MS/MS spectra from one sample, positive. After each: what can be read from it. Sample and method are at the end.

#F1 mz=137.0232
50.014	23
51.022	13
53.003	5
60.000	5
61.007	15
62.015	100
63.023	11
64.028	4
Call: Ion formula C7H5O3+; adduct and structure open. Confidence 0.94. tR 101 s.
Fragment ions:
- m/z 51.022 C4H3+
- m/z 53.003 C3HO+
- m/z 63.023 C5H3+

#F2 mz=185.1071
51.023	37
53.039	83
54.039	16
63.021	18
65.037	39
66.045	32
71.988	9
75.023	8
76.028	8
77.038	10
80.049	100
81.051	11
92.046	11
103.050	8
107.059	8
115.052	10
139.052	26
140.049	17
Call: Ion C12H13N2+, likely [M+H]+ of C12H12N2; structure open. Confidence 0.99. tR 108 s.
Fragment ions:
- m/z 51.023 C4H3+
- m/z 53.039 C4H5+
- m/z 65.037 C5H5+
- m/z 77.038 C6H5+
- m/z 80.049 C5H6N+
- m/z 107.059 C6H7N2+
- m/z 115.052 C9H7+
- m/z 140.049 C10H6N+

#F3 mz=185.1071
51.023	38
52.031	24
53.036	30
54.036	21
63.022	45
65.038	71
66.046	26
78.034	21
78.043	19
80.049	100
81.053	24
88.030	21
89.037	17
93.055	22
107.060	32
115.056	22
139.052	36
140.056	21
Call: Ion C12H13N2+, likely [M+H]+ of C12H12N2; structure open. Confidence 0.95. tR 108 s.
Fragment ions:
- m/z 51.023 C4H3+
- m/z 63.022 C5H3+
- m/z 65.038 C5H5+
- m/z 78.034 C5H4N+
- m/z 80.049 C5H6N+
- m/z 89.037 C7H5+
- m/z 107.060 C6H7N2+
- m/z 139.052 C11H7+

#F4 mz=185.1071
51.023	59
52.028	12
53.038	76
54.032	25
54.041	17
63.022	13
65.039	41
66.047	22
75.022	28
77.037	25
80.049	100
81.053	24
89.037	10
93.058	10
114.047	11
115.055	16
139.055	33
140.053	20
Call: Ion C12H13N2+, likely [M+H]+ of C12H12N2; structure open. Confidence 0.99. tR 108 s.
Fragment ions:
- m/z 51.023 C4H3+
- m/z 53.038 C4H5+
- m/z 54.032 C3H4N+
- m/z 63.022 C5H3+
- m/z 65.039 C5H5+
- m/z 77.037 C6H5+
- m/z 80.049 C5H6N+
- m/z 89.037 C7H5+
- m/z 115.055 C9H7+
- m/z 139.055 C11H7+

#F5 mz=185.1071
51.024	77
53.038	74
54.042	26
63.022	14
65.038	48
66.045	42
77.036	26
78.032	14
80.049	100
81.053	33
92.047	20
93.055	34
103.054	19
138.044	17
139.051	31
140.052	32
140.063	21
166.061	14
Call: Ion C12H13N2+, likely [M+H]+ of C12H12N2; structure open. Confidence 0.97. tR 109 s.
Fragment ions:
- m/z 51.024 C4H3+
- m/z 53.038 C4H5+
- m/z 63.022 C5H3+
- m/z 65.038 C5H5+
- m/z 78.032 C5H4N+
- m/z 80.049 C5H6N+
- m/z 103.054 C8H7+

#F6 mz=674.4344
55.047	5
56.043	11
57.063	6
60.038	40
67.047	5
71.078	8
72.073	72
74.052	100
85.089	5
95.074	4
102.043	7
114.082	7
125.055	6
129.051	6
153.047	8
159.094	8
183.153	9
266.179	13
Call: Unassigned. tR 122 s.

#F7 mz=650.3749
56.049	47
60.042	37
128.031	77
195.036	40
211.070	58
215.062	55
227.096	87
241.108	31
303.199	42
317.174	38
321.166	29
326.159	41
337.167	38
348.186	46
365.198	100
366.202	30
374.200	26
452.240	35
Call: Level 4: C39H45F2N7 | [M+H]+. tR 126 s.
Fragment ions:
- m/z 56.049 C3H6N+
- m/z 128.031 C6H4F2N+
- m/z 211.070 C10H7N6+
- m/z 227.096 C14H12FN2+
- m/z 303.199 C17H24FN4+
- m/z 317.174 C20H21N4+
- m/z 321.166 C25H21+
- m/z 337.167 C24H21N2+
- m/z 348.186 C22H23FN3+
- m/z 365.198 C26H25N2+
- m/z 374.200 C24H25FN3+

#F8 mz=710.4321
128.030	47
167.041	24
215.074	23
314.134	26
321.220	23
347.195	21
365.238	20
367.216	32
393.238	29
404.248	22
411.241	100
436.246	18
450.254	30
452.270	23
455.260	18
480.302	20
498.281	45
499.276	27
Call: No annotation. tR 126 s.

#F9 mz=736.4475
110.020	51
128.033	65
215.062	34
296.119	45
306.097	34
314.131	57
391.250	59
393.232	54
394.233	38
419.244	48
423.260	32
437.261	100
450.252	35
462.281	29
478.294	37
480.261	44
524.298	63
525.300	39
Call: Not annotated. tR 130 s.

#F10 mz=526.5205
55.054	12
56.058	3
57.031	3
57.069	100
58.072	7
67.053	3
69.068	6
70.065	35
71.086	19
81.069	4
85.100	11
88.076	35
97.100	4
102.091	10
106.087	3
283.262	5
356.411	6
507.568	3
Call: Ion formula C33H68NO3+; adduct and structure open. Confidence 0.96. tR 160 s.
Fragment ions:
- m/z 55.054 C4H7+
- m/z 57.069 C4H9+
- m/z 71.086 C5H11+
- m/z 85.100 C6H13+
- m/z 283.262 C18H35O2+

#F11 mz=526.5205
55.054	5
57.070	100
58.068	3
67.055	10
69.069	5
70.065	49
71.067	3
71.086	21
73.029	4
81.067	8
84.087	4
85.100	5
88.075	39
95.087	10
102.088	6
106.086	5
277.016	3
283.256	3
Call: Ion formula C33H68NO3+; adduct and structure open. Confidence 0.96. tR 162 s.
Fragment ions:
- m/z 55.054 C4H7+
- m/z 57.070 C4H9+
- m/z 67.055 C5H7+
- m/z 69.069 C5H9+
- m/z 71.086 C5H11+
- m/z 73.029 C3H5O2+
- m/z 85.100 C6H13+
- m/z 95.087 C7H11+

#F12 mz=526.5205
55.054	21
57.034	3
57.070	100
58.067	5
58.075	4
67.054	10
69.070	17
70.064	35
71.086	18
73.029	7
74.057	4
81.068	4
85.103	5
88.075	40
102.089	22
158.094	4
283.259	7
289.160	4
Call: Ion formula C33H68NO3+; adduct and structure open. Confidence 0.96. tR 163 s.
Fragment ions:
- m/z 55.054 C4H7+
- m/z 57.070 C4H9+
- m/z 67.054 C5H7+
- m/z 69.070 C5H9+
- m/z 71.086 C5H11+
- m/z 73.029 C3H5O2+
- m/z 81.068 C6H9+
- m/z 283.259 C18H35O2+

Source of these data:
Species: Antarctic bacteria
MS platform: Agilent QTOF
Medium: CGA
Treatment: lipopolysaccharide (LPS)
Title: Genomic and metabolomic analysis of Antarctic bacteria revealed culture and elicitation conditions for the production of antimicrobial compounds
Keywords: Metabolome, Antarctic, Bacteria
